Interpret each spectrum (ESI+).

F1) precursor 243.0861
95.049;12.7 C6H7O+,
123.044;14.5 C7H7O2+,
133.029;9.7 C8H5O2+,
137.060;16.6 C8H9O2+,
140.047;52.5 C7H8O3+•,
155.070;100.0 C8H11O3+ loss of C3H4O3,
156.074;10.5,
165.055;17.4 C9H9O3+ loss of C2H6O3,
179.070;10.0 C10H11O3+ loss of CH2O2 + H2O,
180.041;11.5 C9H8O4+•,
181.050;69.7 C9H9O4+ loss of C2H6O2,
193.050;30.2 C10H9O4+ loss of CH6O2,
193.138;18.6,
195.066;11.0 C10H11O4+ loss of CH4O2,
207.066;22.9 C11H11O4+ loss of 2 H2O,
215.059;12.6,
225.076;22.7 C11H13O5+ loss of H2O,
243.086;18.8 C11H15O6+ precursor
ID: Ion C11H15O6+, likely [M+H]+ of C11H14O6; structure open. Likely class: Organooxygen compounds. (p = 0.97). RT = 1.2 min.
Candidates for C11H14O6 [M+H]+, with the chance of each: 2,3-dihydroxy-1-(4-hydroxy-3,5-dimethoxyphenyl)propan-1-one, COc1cc(C(=O)C(O)CO)cc(OC)c1O 48% | methyl 2-hydroxy-2-(4-hydroxy-3,5-dimethoxyphenyl)acetate, COC(=O)C(O)c1cc(OC)c(O)c(OC)c1 4% | not listed 48%

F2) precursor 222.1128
58.066;41.0 C3H8N+,
73.029;30.8 C3H5O2+,
89.060;15.8,
90.977;26.9,
91.054;14.5 C7H7+,
119.049;42.8 C8H7O+,
123.042;6.9,
123.081;6.4 C8H11O+ loss of C4H5NO2,
133.086;6.6,
135.044;12.8 C8H7O2+ loss of C4H9NO,
149.012;11.0,
149.023;7.8 C8H5O3+ loss of C4H11N,
163.039;20.2 C9H7O3+ loss of C3H9N,
176.981;3.9,
177.055;6.5 C10H9O3+ loss of C2H7N,
178.123;46.7 C11H16NO+ loss of CO2,
181.084;31.7,
222.113;100.0 C12H16NO3+ precursor
ID: The ion is C12H16NO3+. (p = 0.99). RT = 1.3 min

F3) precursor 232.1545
72.081;65.7,
74.097;100.0,
81.070;24.3 C6H9+,
84.960;29.2,
95.049;66.6 C6H7O+,
95.086;28.5 C7H11+,
99.044;59.7 C5H7O2+,
109.065;42.7 C7H9O+,
113.060;68.9 C6H9O2+,
127.075;24.8 C7H11O2+,
133.966;22.9,
137.060;31.2 C8H9O2+ loss of C3H13NO2,
151.076;31.4 C9H11O2+ loss of C2H11NO2,
151.977;14.8,
155.070;46.2 C8H11O3+ loss of C3H11NO,
179.070;37.4,
197.081;59.7,
215.091;33.0
ID: The ion is C11H22NO4+. (p = 0.97). RT = 1.3 min

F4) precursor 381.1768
70.065;100.0 C4H8N+,
116.071;6.1 C5H10NO2+,
140.068;4.9,
183.077;4.6 C8H11N2O3+,
213.124;32.0 C10H17N2O3+,
266.114;12.5 C12H16N3O4+
ID: Ion C17H25N4O6+, likely [M+H]+ of C17H24N4O6; structure open. Likely class: Polypeptides. (p = 0.99). RT = 1.3 min.
Candidates for C17H24N4O6 [M+H]+, with the chance of each: O=C1CCC(C(=O)NCC(=O)N2CCCC2C(=O)N2CCCC2C(=O)O)N1 (in silico) 20% | not listed 80%

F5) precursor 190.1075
81.070;11.3 C6H9+,
93.070;5.3 C7H9+ loss of CH7NO4,
105.070;5.9,
109.065;16.3 C7H9O+ loss of CH7NO3,
111.044;8.8 C6H7O2+ loss of C2H9NO2,
116.966;4.8,
127.075;15.4 C7H11O2+ loss of CH5NO2,
137.060;87.5 C8H9O2+ loss of 2 H2O + NH3,
138.063;8.6,
139.982;8.2,
145.101;4.0,
147.117;21.6,
155.070;38.8 C8H11O3+ loss of H2O + NH3,
156.074;3.9,
167.977;16.0,
171.117;8.1,
173.081;100.0 C8H13O4+ loss of NH3,
174.084;10.1
ID: Ion C8H16NO4+, likely [M+NH4]+ of C8H12O4; structure open. (p = 0.95). RT = 1.3 min

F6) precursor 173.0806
81.070;40.7 C6H9+ loss of C2H4O4,
85.029;4.0,
85.065;4.1 C5H9O+ loss of C3H4O3,
93.070;5.3 C7H9+ loss of CH4O4,
97.065;16.4 C6H9O+ loss of C2H4O3,
109.065;63.5 C7H9O+ loss of CH2O2 + H2O,
110.068;6.6,
111.044;22.4 C6H7O2+ loss of C2H6O2,
122.019;10.3,
127.075;28.4 C7H11O2+ loss of CH2O2,
130.966;7.5,
132.004;4.2,
137.060;100.0 C8H9O2+ loss of 2 H2O,
138.063;10.2,
148.977;15.8,
150.014;21.5,
155.070;18.8 C8H11O3+ loss of H2O,
173.080;15.4 C8H13O4+ precursor
ID: The ion is C8H13O4+. (p = 1.00) May be an in-source fragment of F5. RT = 1.3 min

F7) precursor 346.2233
62.060;6.0 C2H8NO+,
81.070;4.0,
102.091;100.0 C5H12NO+,
103.095;6.7,
106.050;30.2 C3H8NO3+,
123.117;18.9 C9H15+,
129.066;3.5,
145.050;3.8,
197.128;15.0,
346.223;47.0 C17H32NO6+ precursor
ID: Ion C17H32NO6+, likely [M+H]+ of C17H31NO6; structure open. (p = 0.95). RT = 1.3 min.
Candidates for C17H31NO6 [M+H]+, with the chance of each: CC1(C)CC(OC(=O)CCC(=O)OCCO)CC(C)(C)N1CCO (in silico) 16% | CC1(C)CC(OCCOC(=O)CCC(=O)O)CC(C)(C)N1CCO (in silico) 5% | not listed 79%

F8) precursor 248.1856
81.070;19.3 C6H9+,
85.065;50.5 C5H9O+,
107.086;24.3 C8H11+,
109.065;26.3 C7H9O+,
111.080;18.7 C7H11O+,
121.101;29.7 C9H13+,
124.087;41.0,
125.096;52.6 C8H13O+,
135.080;18.1 C9H11O+,
137.060;17.2,
141.055;16.7,
149.096;23.0 C10H13O+ loss of C2H13NO3,
153.091;25.2 C9H13O2+ loss of C3H13NO2,
155.070;17.7,
167.107;100.0 C10H15O2+ loss of C2H11NO2,
185.117;30.9 C10H17O3+ loss of C2H9NO,
195.102;97.8,
213.112;27.1
ID: Ion C12H26NO4+, likely [M+NH4]+ of C12H22O4; structure open. (p = 0.93). RT = 1.4 min

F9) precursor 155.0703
67.055;24.6 C5H7+ loss of C3H4O3,
72.937;26.4,
79.054;11.3 C6H7+ loss of C2H4O3,
81.070;100.0 C6H9+ loss of C2H2O3,
83.049;21.6 C5H7O+ loss of C3H4O2,
85.029;12.8 C4H5O2+ loss of C4H6O,
95.049;25.0 C6H7O+ loss of C2H4O2,
95.086;10.7,
97.065;15.9 C6H9O+ loss of C2H2O2,
99.044;16.0 C5H7O2+ loss of C3H4O,
109.065;69.7 C7H9O+ loss of CH2O2,
111.044;94.5 C6H7O2+ loss of C2H4O,
113.964;57.0,
127.075;25.7 C7H11O2+ loss of CO,
129.055;10.9 C6H9O3+ loss of C2H2,
131.974;21.5,
137.060;41.9 C8H9O2+ loss of H2O,
155.070;44.5 C8H11O3+ precursor
ID: The ion is C8H11O3+. (p = 1.00). RT = 1.4 min

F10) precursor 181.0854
83.049;16.0 C5H7O+ loss of C5H6O2,
91.054;11.0 C7H7+ loss of C3H6O3,
93.070;53.8 C7H9+ loss of C3H4O3,
95.049;35.9 C6H7O+ loss of C4H6O2,
99.044;36.1 C5H7O2+ loss of C5H6O,
105.034;10.8 C7H5O+ loss of C3H8O2,
107.086;22.7 C8H11+ loss of C2H2O3,
111.080;14.1 C7H11O+ loss of C3H2O2,
111.968;16.9,
121.065;54.9 C8H9O+ loss of C2H4O2,
123.044;41.3 C7H7O2+ loss of C3H6O,
135.080;58.7 C9H11O+ loss of CH2O2,
137.018;11.0,
137.060;14.9 C8H9O2+ loss of C2H4O,
139.075;21.7 C8H11O2+ loss of C2H2O,
153.091;18.1 C9H13O2+ loss of CO,
163.075;40.1 C10H11O2+ loss of H2O,
181.085;100.0 C10H13O3+ precursor
ID: The ion is C10H13O3+. (p = 1.00). RT = 1.4 min

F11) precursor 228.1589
82.065;12.0,
85.065;23.5 C5H9O+,
95.049;9.9 C6H7O+,
95.086;12.3 C7H11+,
99.044;13.6 C5H7O2+,
100.112;27.8,
105.070;100.0 C8H9+,
109.065;29.9 C7H9O+,
123.080;45.8 C8H11O+,
149.096;16.8 C10H13O+ loss of C2H9NO2,
151.076;45.2 C9H11O2+ loss of C3H11NO,
155.071;13.2 C8H11O3+ loss of C4H11N,
165.091;36.1 C10H13O2+ loss of C2H9NO,
166.123;11.7 C10H16NO+ loss of C2H6O2,
167.070;12.1,
181.050;11.2,
193.086;16.6,
211.097;10.0
ID: The ion is C12H22NO3+. (p = 1.00). RT = 1.4 min

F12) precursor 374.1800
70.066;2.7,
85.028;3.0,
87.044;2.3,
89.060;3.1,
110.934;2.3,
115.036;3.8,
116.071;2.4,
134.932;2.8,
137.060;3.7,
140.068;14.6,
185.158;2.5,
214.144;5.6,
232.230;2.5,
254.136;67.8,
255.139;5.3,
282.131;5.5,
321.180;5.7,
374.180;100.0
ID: Unassigned. RT = 1.5 min

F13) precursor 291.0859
123.044;50.6 C7H7O2+,
124.047;3.8,
139.039;100.0 C7H7O3+,
140.042;7.5,
147.044;16.5 C9H7O2+,
161.060;4.2 C10H9O2+,
165.055;16.8 C9H9O3+,
179.070;3.1 C10H11O3+,
207.065;8.8 C11H11O4+ loss of C4H4O2,
291.086;4.6 C15H15O6+ precursor
ID: Putatively epicatechin (C15H14O6, [M+H]+): Oc1cc(O)c2c(c1)OC(c1ccc(O)c(O)c1)C(O)C2 The isomer 3`,4,4`,5,7-Pentahydroxyflavan (Oc1cc(O)c2c(c1)OC(c1ccc(O)c(O)c1)CC2O) fits about as well. Class: Phenylpropanoids and polyketides / Flavonoids. RT = 1.5 min

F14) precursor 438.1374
123.044;65.6 C7H7O2+,
124.047;4.8,
139.039;31.4 C7H7O3+,
151.039;13.9 C8H7O3+,
159.044;6.3 C10H7O2+,
163.039;14.1 C9H7O3+,
167.070;7.9 C9H11O3+,
177.055;6.2 C10H9O3+,
187.039;6.4 C11H7O3+,
225.110;3.0,
243.065;4.1 C14H11O4+,
289.070;100.0 C15H13O6+,
290.074;16.8
ID: Ion C20H24NO10+, likely [M+NH4]+ of C20H20O10; structure open. Likely class: Flavonoids. (p = 0.99). RT = 1.5 min

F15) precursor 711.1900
123.044;47.5 C7H7O2+,
127.039;100.0 C6H7O3+,
135.044;19.0 C8H7O2+,
139.039;86.4 C7H7O3+,
151.039;21.6 C8H7O3+,
163.039;48.1 C9H7O3+,
165.055;13.2 C9H9O3+,
247.059;27.3 C13H11O5+,
259.061;20.0 C14H11O5+,
271.059;17.7 C15H11O5+,
275.055;22.1 C14H11O6+,
287.054;25.8 C15H11O6+,
289.070;23.8 C15H13O6+,
291.086;42.7 C15H15O6+,
292.089;7.3,
301.071;14.0 C16H13O6+,
409.093;15.0 C22H17O8+,
427.102;8.3 C22H19O9+
ID: Ion C35H35O16+, likely [M+H]+ of C35H34O16; structure open. Likely class: Flavonoids. (p = 0.97). RT = 1.5 min.
Candidates for C35H34O16 [M+H]+, with the chance of each: Oc1cc(O)c2c(c1)OC(c1ccc(O)c(O)c1)C(OC1OCC(O)C(O)C1O)C2c1c(O)cc(O)c2c1OC(c1ccc(O)c(O)c1)C(O)C2 (in silico) 16% | Oc1cc(O)c2c(c1)OC(c1ccc(O)c(O)c1)C(O)C2c1c(OC2OCC(O)C(O)C2O)cc(O)c2c1OC(c1ccc(O)c(O)c1)C(O)C2 6% | not listed 78%

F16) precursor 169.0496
79.054;9.4 C6H7+ loss of C2H2O4,
81.034;5.9 C5H5O+ loss of C3H4O3,
81.070;10.4 C6H9+ loss of C2O4,
95.086;41.8,
97.065;5.6 C6H9O+ loss of C2O3,
105.070;9.7,
109.028;34.2 C6H5O2+ loss of C2H4O2,
109.065;5.9,
111.044;4.3 C6H7O2+ loss of C2H2O2,
123.080;82.0,
124.084;7.3,
125.060;8.2 C7H9O2+ loss of CO2,
126.031;18.0 C6H6O3+•,
141.055;100.0 C7H9O3+ loss of CO,
142.058;8.4,
151.075;17.6,
154.026;5.8,
169.050;64.3 C8H9O4+ precursor
ID: Ion C8H9O4+, likely [M+H]+ of C8H8O4; structure open. (p = 0.96). RT = 1.5 min.
Candidates for C8H8O4 [M+H]+, with the chance of each: 2,6-Dimethoxyquinone, COC1=CC(=O)C=C(OC)C1=O 18% | 2,5-Dimethoxy-1,4-benzoquinone, COC1=CC(=O)C(OC)=CC1=O 14% | 4,5-dimethoxycyclohexa-3,5-diene-1,2-dione, COC1=CC(=O)C(=O)C=C1OC 5% | 3,5-dimethoxycyclohexa-3,5-diene-1,2-dione, COC1=CC(=O)C(=O)C(OC)=C1 4% | not listed 59%

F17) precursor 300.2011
89.060;100.0 C4H9O2+ (*CCOCCO),
90.063;4.1,
133.086;49.8 C6H13O3+ (*CCOCCOCCO),
134.089;3.5,
177.112;13.4,
283.175;29.0 C12H27O7+ loss of NH3,
284.178;4.4
ID: [M+NH4]+ of C12H26O7: Hexaethylene glycol, OCCOCCOCCOCCOCCOCCO. Likely class: Organooxygen compounds. (p = 0.94). RT = 1.5 min.
Candidates for C12H26O7 [M+NH4]+, with the chance of each: Hexaethylene glycol, OCCOCCOCCOCCOCCOCCO 94% | not listed 6%

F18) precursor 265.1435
95.049;39.6 C6H7O+,
105.070;44.0 C8H9+,
119.086;62.6 C9H11+,
121.065;44.0 C8H9O+,
135.080;95.1 C9H11O+,
147.081;47.5 C10H11O+,
159.081;49.1 C11H11O+,
159.117;57.9 C12H15+,
161.096;57.3 C11H13O+,
165.091;55.1 C10H13O2+,
175.075;100.0 C11H11O2+ loss of C4H10O2,
175.112;55.0 C12H15O+ loss of C3H6O3,
187.112;58.1 C13H15O+ loss of C2H6O3,
201.127;59.8 C14H17O+ loss of CH2O2 + H2O,
203.107;76.4 C13H15O2+ loss of C2H6O2,
229.123;41.9 C15H17O2+ loss of 2 H2O,
247.133;68.5 C15H19O3+ loss of H2O,
265.144;88.0 C15H21O4+ precursor
ID: The ion is C15H21O4+. (p = 1.00). RT = 1.5 min

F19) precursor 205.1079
79.054;6.9 C6H7+,
81.070;13.9 C6H9+,
95.086;21.9 C7H11+,
105.070;7.9 C8H9+,
123.080;100.0 C8H11O+ loss of CH6O4,
124.084;9.2,
141.091;18.1 C8H13O2+ loss of CH2O2 + H2O,
151.075;45.3 C9H11O2+ loss of 3 H2O,
152.079;5.4,
169.086;26.5 C9H13O3+ loss of 2 H2O,
170.089;3.0,
187.097;24.9 C9H15O4+ loss of H2O,
190.074;4.9
ID: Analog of Hydroxysebacic acid (O=C(O)CCCCCCC(O)CC(=O)O); mass difference -14.0157, -CH2. That gives C9H16O5 ([M+H]+). The link is tentative. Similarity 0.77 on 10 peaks. RT = 1.5 min

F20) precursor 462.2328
119.086;4.8 C9H11+,
135.080;9.6 C9H11O+,
159.081;4.7 C11H11O+,
161.096;6.9 C11H13O+,
165.091;6.1 C10H13O2+,
175.076;11.2 C11H11O2+,
175.112;6.2 C12H15O+,
187.112;8.4 C13H15O+,
199.112;5.0 C14H15O+,
201.128;7.9 C14H17O+,
203.107;13.0 C13H15O2+,
211.112;6.1 C15H15O+,
217.123;8.4 C14H17O2+,
229.123;8.2 C15H17O2+,
247.133;32.9 C15H19O3+,
248.136;6.4,
265.143;100.0 C15H21O4+,
266.147;15.2
ID: Ion C21H36NO10+, likely [M+NH4]+ of C21H32O10; structure open. Likely class: Prenol lipids. (p = 0.99). RT = 1.5 min.
Candidates for C21H32O10 [M+NH4]+, with the chance of each: dihydrophaseic acid 4-O-glucoside, CC(C=CC1(O)C2(C)COC1(C)CC(OC1OC(CO)C(O)C(O)C1O)C2)=CC(=O)O 28% | CC1C2(OC3OC(CO)C(O)C(O)C3O)CC34CC(=O)OC3(CC(O)C4C)C1(C)CO2 5% | not listed 67%

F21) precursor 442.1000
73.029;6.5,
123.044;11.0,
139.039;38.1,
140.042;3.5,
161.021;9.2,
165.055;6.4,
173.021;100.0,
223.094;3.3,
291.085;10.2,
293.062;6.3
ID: No confident match or formula. RT = 1.5 min

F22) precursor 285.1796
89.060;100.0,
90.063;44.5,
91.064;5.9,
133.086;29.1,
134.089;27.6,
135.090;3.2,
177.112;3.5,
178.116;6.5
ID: Not annotated. RT = 1.6 min

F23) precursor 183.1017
71.049;13.5 C4H7O+,
81.070;12.9 C6H9+,
93.070;40.2 C7H9+ loss of C3H6O3,
95.086;32.8 C7H11+ loss of C3H4O3,
97.065;41.8 C6H9O+ loss of C4H6O2,
99.044;67.4 C5H7O2+ loss of C5H8O,
109.101;14.3 C8H13+ loss of C2H2O3,
113.964;14.1,
119.086;17.7 C9H11+ loss of CH2O2 + H2O,
123.080;55.8 C8H11O+ loss of C2H4O2,
125.060;100.0 C7H9O2+ loss of C3H6O,
127.075;13.2 C7H11O2+ loss of C3H4O,
137.096;60.7 C9H13O+ loss of CH2O2,
147.080;22.1 C10H11O+ loss of 2 H2O,
155.107;24.2 C9H15O2+ loss of CO,
165.091;80.6 C10H13O2+ loss of H2O,
166.095;10.6,
183.102;49.8 C10H15O3+ precursor
ID: The ion is C10H15O3+. (p = 1.00). RT = 1.6 min

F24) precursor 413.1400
85.029;5.3 C4H5O2+,
103.039;5.0,
120.066;19.6 C4H10NO3+ (*NC(C(=O)O)C(C)O),
127.039;9.0,
136.062;100.0 C5H6N5+ protonated adenine,
137.067;4.2,
145.049;4.3,
162.041;83.0 C6H4N5O+,
163.044;4.9,
163.060;3.6,
281.099;76.9 C10H13N6O4+ (*n1cnc2c(NC(=O)NC(C(=O)O)C(C)O)ncnc21),
282.102;10.0
ID: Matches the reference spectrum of N6-Threonylcarbamoyladenosine. Formula C15H20N6O8, ion [M+H]+, structure CC(O)C(NC(=O)Nc1ncnc2c1ncn2C1OC(CO)C(O)C1O)C(=O)O. Belongs to Nucleosides, nucleotides, and analogues / Purine nucleosides. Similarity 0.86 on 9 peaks. RT = 1.6 min

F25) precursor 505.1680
89.060;5.5,
133.086;5.2,
137.060;17.5 C8H9O2+,
203.053;100.0 C6H12NaO6+,
204.056;6.3,
325.105;12.2 C17H18NaO5+,
327.201;4.0,
505.168;32.6 C23H30NaO11+ precursor
ID: [M+Na]+ of C23H30O11. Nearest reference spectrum Hovetrichoside A, COc1cc(C(CO)C(OC2OC(CO)C(O)C(O)C2O)c2ccc(O)c(OC)c2)ccc1O; the fit is partial, so an isomer is as likely. Belongs to Phenylpropanoids and polyketides / Stilbenes. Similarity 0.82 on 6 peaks. RT = 1.6 min

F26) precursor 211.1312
71.049;11.1 C4H7O+,
93.070;10.2 C7H9+,
95.049;37.4 C6H7O+,
95.086;9.2 C7H11+,
99.044;100.0 C5H7O2+,
105.034;18.4 C7H5O+,
109.065;23.0 C7H9O+,
116.071;10.2,
119.086;7.1 C9H11+ loss of C3H8O3,
123.081;9.7 C8H11O+ loss of C4H8O2,
133.101;7.3 C10H13+ loss of C2H6O3,
135.080;14.2 C9H11O+ loss of C3H8O2,
149.060;33.2 C9H9O2+ loss of C3H10O,
151.112;12.7 C10H15O+ loss of C2H4O2,
153.091;12.3 C9H13O2+ loss of C3H6O,
169.122;26.3 C10H17O2+ loss of C2H2O,
175.112;6.2 C12H15O+ loss of 2 H2O,
193.086;6.5
ID: Ion C12H19O3+, likely [M+H]+ of C12H18O3; structure open. (p = 0.92). RT = 1.7 min

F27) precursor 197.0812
73.029;36.0 C3H5O2+,
125.060;35.0 C7H9O2+ loss of C3H4O2,
137.096;4.8,
151.039;100.0 C8H7O3+ loss of C2H6O,
151.075;6.2 C9H11O2+ loss of CH2O2,
152.042;9.4,
179.070;39.1 C10H11O3+ loss of H2O,
179.105;3.5,
180.074;5.1,
197.081;14.3 C10H13O4+ precursor
ID: The ion is C10H13O4+. Likely class: Organooxygen compounds. (p = 1.00). RT = 1.7 min

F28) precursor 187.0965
79.054;8.1 C6H7+,
81.070;15.6 C6H9+,
95.086;29.3 C7H11+ loss of C2H4O4,
105.070;10.2 C8H9+ loss of CH6O4,
123.080;100.0 C8H11O+ loss of CH2O2 + H2O,
124.084;9.3,
141.091;11.8 C8H13O2+ loss of CH2O2,
151.075;37.5 C9H11O2+ loss of 2 H2O,
152.079;4.2,
169.086;16.9 C9H13O3+ loss of H2O,
187.096;8.9 C9H15O4+ precursor
ID: The ion is C9H15O4+. (p = 1.00). RT = 1.8 min

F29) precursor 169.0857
67.055;3.7 C5H7+,
79.054;12.8 C6H7+ loss of C3H6O3,
81.070;11.0 C6H9+ loss of C3H4O3,
95.086;51.7 C7H11+ loss of C2H2O3,
96.089;4.6,
97.065;7.3 C6H9O+ loss of C3H4O2,
99.044;4.4 C5H7O2+ loss of C4H6O,
105.070;11.9 C8H9+ loss of CH2O2 + H2O,
109.028;5.6 C6H5O2+ loss of C3H8O,
109.065;3.3 C7H9O+ loss of C2H4O2,
123.080;100.0 C8H11O+ loss of CH2O2,
124.084;9.7,
125.060;11.8 C7H9O2+ loss of C2H4O,
126.031;3.4,
141.055;17.5,
141.091;5.2 C8H13O2+ loss of CO,
151.075;22.7 C9H11O2+ loss of H2O,
169.086;20.3 C9H13O3+ precursor
ID: Level 3: related to the [M+H]+ ion of Terrein, CCCC1CC(=O)C(=O)C1=O, with +CH2 (+14.0157 Da). Ion C9H13O3+, neutral C9H12O3. Most simply one more CH2 (methylated form or homolog), position undetermined. The formula is firmer than the structure. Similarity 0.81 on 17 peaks. May be an in-source fragment of F28. RT = 1.8 min

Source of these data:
Species: Homo sapiens
Instrument: Q Exactive
Material: feces
Method: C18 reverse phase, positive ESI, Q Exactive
Extract: ethanol-water (9:1)
Time: day 6
